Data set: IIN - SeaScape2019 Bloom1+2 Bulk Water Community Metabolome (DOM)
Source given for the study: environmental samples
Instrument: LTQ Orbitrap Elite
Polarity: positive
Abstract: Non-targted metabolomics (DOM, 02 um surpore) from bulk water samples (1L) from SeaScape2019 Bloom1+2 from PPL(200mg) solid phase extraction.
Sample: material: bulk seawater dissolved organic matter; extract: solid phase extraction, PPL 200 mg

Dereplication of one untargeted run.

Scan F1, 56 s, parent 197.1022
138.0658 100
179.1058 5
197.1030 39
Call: C8H13N4O2+; most likely C8H12N4O2 as [M+H]+. No structure assigned. Likely class: Carboxylic acids and derivatives.

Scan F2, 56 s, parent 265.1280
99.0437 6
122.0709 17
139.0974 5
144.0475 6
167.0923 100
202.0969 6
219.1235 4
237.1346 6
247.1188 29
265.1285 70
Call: C12H17N4O3+; most likely C12H16N4O3 as [M+H]+. No structure assigned.

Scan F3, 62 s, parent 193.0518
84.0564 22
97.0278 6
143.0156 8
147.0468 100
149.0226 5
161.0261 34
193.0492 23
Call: C7H13O4S+; most likely C7H12O4S as [M+H]+. No structure assigned.

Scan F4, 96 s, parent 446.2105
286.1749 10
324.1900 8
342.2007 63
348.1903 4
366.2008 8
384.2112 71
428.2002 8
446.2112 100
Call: Ion C19H32N3O9+; neutral C19H31N3O9, RDBE 6; structure open.

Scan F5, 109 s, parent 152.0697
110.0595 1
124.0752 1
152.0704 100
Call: The ion is C8H10NO2+.

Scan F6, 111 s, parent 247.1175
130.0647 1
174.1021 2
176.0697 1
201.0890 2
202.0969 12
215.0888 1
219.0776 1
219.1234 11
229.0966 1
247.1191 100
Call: The ion is C12H15N4O2+.

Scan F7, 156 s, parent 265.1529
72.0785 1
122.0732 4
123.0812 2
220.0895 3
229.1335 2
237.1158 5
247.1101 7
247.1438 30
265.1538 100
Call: The ion is C14H21N2O3+.
Structure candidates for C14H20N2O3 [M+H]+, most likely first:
- 0.05 CC(C)C(NC(=O)CNCc1ccccc1)C(=O)O
- 0.04 Phenylalanylvaline, CC(C)C(NC(=O)C(N)Cc1ccccc1)C(=O)O
- 0.04 Valylphenylalanine, CC(C)C(N)C(=O)NC(Cc1ccccc1)C(=O)O
- 0.87 not listed

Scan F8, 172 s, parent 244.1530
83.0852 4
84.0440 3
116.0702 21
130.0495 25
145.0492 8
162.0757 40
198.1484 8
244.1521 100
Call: The ion is C12H22NO4+. Likely class: Carboxylic acids and derivatives.

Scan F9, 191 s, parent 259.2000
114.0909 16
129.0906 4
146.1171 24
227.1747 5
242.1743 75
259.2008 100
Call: C13H27N2O3+; most likely C13H26N2O3 as [M+H]+. No structure assigned. Likely class: Fatty Acyls.
Structure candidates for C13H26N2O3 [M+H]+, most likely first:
- 0.21 methyl 6-(6-aminohexanoylamino)hexanoate, COC(=O)CCCCCNC(=O)CCCCCN (in silico)
- 0.79 not listed

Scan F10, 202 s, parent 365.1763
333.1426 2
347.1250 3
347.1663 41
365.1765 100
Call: Formula only (level 4): C21H21FN4O, [M+H]+.

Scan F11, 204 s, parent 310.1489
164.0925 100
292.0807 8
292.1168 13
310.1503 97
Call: The ion is C13H20N5O4+.

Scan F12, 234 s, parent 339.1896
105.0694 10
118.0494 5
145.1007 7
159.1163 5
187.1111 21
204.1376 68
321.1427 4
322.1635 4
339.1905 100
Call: Formula C17H26N2O5 ([M+H]+), rings plus double bonds: 6. No structure assigned.

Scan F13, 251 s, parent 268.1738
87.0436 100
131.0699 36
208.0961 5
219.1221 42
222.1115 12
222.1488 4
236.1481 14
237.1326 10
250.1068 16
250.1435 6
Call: C11H26NO6+; most likely C11H22O6 as [M+NH4]+. No structure assigned.
Structure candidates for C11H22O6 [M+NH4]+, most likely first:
- 0.12 methyl 3-[2-[2-(2-methoxyethoxy)ethoxy]ethoxy]propanoate, COCCOCCOCCOCCC(=O)OC
- 0.88 not listed

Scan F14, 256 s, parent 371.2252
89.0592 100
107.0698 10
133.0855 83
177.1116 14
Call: The ion is C16H35O9+. Likely class: Organooxygen compounds.

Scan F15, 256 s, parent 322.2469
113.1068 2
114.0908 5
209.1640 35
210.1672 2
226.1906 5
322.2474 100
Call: Ion formula probably C18H32N3O2+.

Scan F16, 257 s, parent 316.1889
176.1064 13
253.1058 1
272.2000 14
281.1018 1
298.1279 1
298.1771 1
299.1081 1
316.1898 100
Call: Ion formula probably C19H26NO3+.

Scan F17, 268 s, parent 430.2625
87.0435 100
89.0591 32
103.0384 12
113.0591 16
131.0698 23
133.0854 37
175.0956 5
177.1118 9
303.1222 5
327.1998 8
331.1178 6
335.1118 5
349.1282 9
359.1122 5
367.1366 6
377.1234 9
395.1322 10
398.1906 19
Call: C18H40NO10+; most likely C18H36O10 as [M+NH4]+. No structure assigned.

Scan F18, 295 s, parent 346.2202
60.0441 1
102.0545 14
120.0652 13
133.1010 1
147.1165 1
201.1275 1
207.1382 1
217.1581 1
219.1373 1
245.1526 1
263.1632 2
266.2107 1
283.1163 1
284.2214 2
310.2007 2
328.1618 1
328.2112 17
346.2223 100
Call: C17H32NO6+; most likely C17H31NO6 as [M+H]+. No structure assigned.

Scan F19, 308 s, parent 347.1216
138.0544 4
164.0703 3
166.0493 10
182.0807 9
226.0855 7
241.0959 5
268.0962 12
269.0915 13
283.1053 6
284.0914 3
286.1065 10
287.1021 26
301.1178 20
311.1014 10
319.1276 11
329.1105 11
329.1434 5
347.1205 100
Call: C17H19N2O6+; most likely C17H18N2O6 as [M+H]+. No structure assigned.

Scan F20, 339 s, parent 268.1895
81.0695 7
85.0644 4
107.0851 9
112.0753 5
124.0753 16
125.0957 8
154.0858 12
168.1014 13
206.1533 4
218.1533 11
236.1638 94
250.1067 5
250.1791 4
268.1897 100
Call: The ion is C15H26NO3+.

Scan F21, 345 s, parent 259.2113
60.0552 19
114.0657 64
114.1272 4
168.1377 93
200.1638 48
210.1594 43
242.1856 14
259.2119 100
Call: C12H27N4O2+; most likely C12H26N4O2 as [M+H]+. No structure assigned. Likely class: Carboxylic acids and derivatives.

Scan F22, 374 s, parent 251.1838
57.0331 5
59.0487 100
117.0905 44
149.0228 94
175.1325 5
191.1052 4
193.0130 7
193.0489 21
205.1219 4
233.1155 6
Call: C12H27O5+; most likely C12H26O5 as [M+H]+. No structure assigned. Likely class: Organooxygen compounds.
Structure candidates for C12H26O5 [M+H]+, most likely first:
- 0.48 Tetrapropylene glycol, CC(O)COC(C)COC(C)COC(C)CO
- 0.07 CC(O)COCC(C)OC(C)COCC(C)O
- 0.04 CC(O)COC(C)COCC(C)OCC(C)O
- 0.04 1-[2-[2-(2-hydroxypropoxy)propoxy]propoxy]propan-2-ol, CC(O)COCC(C)OCC(C)OCC(C)O
- 0.37 not listed

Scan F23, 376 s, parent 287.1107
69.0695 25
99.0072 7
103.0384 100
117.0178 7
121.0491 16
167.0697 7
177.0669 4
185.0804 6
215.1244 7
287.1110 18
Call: C13H19O7+ fits the precursor and fragments; [M+H]+ of C13H18O7. Structure not assigned.

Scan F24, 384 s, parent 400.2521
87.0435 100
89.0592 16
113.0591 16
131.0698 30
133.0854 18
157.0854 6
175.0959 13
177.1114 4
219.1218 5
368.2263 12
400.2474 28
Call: C17H38NO9+; most likely C17H34O9 as [M+NH4]+. No structure assigned.

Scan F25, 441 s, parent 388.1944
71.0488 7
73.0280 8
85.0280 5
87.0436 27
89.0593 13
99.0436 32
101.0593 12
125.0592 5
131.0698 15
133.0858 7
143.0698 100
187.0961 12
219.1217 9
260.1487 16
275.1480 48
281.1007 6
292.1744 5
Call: C18H30NO8+; most likely C18H26O8 as [M+NH4]+. No structure assigned.

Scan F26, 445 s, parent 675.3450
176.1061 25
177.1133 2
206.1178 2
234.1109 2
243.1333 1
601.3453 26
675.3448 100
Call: Unknown.

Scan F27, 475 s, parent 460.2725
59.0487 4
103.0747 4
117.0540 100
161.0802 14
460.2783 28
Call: C19H42NO11+; most likely C19H38O11 as [M+NH4]+. No structure assigned. Likely class: Carboxylic acids and derivatives.
Structure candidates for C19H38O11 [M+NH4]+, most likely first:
- 0.17 COC(=O)COCCOCCOCCOCCOCCOCCOCCOCCO
- 0.06 O=C(O)CCOCCOCCOCCOCCOCCOCCOCCOCCO
- 0.77 not listed

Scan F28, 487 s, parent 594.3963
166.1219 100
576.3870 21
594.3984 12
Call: The ion is C33H56NO8+.

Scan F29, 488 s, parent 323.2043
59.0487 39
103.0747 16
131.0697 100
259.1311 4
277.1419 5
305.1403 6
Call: C15H31O7+; most likely C15H30O7 as [M+H]+. No structure assigned. Likely class: Organooxygen compounds.
Structure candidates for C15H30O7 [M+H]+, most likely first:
- 0.16 CC(O)COC(C)COC(C)COC(C)COC(C)C(=O)O (in silico)
- 0.03 CC(O)COC(C)COC(C)COC(C)COCCC(=O)O
- 0.81 not listed
